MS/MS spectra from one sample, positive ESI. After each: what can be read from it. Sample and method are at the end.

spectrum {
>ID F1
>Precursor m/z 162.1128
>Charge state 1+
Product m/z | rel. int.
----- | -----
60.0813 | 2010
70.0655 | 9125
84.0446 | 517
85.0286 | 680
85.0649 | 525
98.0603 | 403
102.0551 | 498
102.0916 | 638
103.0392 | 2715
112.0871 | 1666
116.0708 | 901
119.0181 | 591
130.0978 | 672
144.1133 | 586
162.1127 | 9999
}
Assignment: Ion formula C7H16NO3+; adduct and structure open. RT 18 s.

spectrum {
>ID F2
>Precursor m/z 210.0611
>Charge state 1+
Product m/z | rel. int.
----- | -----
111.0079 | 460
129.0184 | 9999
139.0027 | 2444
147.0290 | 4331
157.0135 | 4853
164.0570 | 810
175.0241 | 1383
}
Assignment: Neutral formula C6H8O7 ([M+NH4]+); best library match Citric acid, SMILES O=C(O)CC(O)(CC(=O)O)C(=O)O. Class: Carboxylic acids and derivatives. RT 21 s.

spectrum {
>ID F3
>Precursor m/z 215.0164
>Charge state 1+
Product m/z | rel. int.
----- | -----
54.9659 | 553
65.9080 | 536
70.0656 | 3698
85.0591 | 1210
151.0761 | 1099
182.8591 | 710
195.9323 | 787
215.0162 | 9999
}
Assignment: Not annotated. RT 19 s.

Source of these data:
Sample origin: Homo sapiens
Acquired on: Q Exactive
Material: skin swab
Study: Pharm vs Control Skin study
Repository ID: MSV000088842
